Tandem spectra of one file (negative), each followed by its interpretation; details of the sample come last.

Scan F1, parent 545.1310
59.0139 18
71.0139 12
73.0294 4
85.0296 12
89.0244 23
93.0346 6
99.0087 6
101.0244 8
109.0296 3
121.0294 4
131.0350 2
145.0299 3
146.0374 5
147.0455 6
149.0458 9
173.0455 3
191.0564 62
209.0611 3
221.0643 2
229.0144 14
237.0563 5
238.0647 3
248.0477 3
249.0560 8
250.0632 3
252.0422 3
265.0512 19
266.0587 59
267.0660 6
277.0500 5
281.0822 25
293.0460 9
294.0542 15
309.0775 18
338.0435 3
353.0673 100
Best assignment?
The ion is C26H25O13-. (p = 1.00). Collision energy 27.5.
Peak formulas, by exact mass: 59.0139 = C2H3O2-; 71.0139 = C3H3O2-; 73.0294 = C3H5O2-; 85.0296 = C4H5O2-; 89.0244 = C3H5O3-; 93.0346 = C6H5O-; 99.0087 = C4H3O3-; 101.0244 = C4H5O3-; 147.0455 = C9H7O2-; 149.0458 = C5H9O5-; 191.0564 = C7H11O6-; 237.0563 = C15H9O3-; 249.0560 = C16H9O3-; 265.0512 = C16H9O4-; 266.0587 = C16H10O4-•; 267.0660 = C16H11O4-; 277.0500 = C17H9O4-; 281.0822 = C17H13O4-; 293.0460 = C17H9O5-; 294.0542 = C17H10O5-•; 309.0775 = C18H13O5-; 353.0673 = C19H13O7- (C7H12O6 lost)

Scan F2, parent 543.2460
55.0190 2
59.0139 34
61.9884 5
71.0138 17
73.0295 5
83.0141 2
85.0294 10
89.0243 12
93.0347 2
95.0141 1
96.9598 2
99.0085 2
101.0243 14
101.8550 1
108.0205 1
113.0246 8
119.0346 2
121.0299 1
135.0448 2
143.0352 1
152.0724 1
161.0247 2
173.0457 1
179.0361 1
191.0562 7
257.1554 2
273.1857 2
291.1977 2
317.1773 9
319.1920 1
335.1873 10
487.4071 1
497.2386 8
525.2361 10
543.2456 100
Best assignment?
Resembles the [M+HCOO]- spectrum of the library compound (CC1(CCOC2OC(CO)C(O)C(O)C2O)CCC23OC2(C1)C(O)CC1C(C)(C(=O)O)CCCC13C, m/z 559.2760); the precursor differs by -CH4. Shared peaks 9, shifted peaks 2. Likely C25H38O10, observed as [M+HCOO]-. The scaffold is a hypothesis. Collision energy 27.5.
Peak formulas, by exact mass: 59.0139 = C2H3O2-; 71.0138 = C3H3O2-; 73.0295 = C3H5O2-; 83.0141 = C4H3O2-; 85.0294 = C4H5O2-; 89.0243 = C3H5O3-; 101.0243 = C4H5O3-; 113.0246 = C5H5O3-; 119.0346 = C4H7O4-; 335.1873 = C19H27O5-; 543.2456 = C26H39O12- (precursor)

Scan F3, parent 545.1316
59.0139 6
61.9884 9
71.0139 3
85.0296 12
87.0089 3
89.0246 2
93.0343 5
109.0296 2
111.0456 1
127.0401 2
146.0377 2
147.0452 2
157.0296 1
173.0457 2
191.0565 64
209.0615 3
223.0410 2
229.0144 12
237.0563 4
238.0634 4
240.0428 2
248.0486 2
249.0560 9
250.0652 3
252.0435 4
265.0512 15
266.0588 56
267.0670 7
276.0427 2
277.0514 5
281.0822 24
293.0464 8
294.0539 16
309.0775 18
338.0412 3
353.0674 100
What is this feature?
The ion is C26H25O13-. (p = 1.00). Collision energy 27.5.
Peak formulas, by exact mass: 59.0139 = C2H3O2-; 85.0296 = C4H5O2-; 93.0343 = C6H5O-; 191.0565 = C7H11O6-; 237.0563 = C15H9O3-; 249.0560 = C16H9O3-; 265.0512 = C16H9O4-; 266.0588 = C16H10O4-•; 267.0670 = C16H11O4-; 277.0514 = C17H9O4-; 281.0822 = C17H13O4-; 293.0464 = C17H9O5-; 294.0539 = C17H10O5-•; 309.0775 = C18H13O5-; 353.0674 = C19H13O7- (C7H12O6 lost)

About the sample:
Study organism: Crataegus pinnatifida
MS platform: Q Exactive
Dataset: Reference metabolome of Crataegus pinnatifida, several tissues, redundant spectra removed
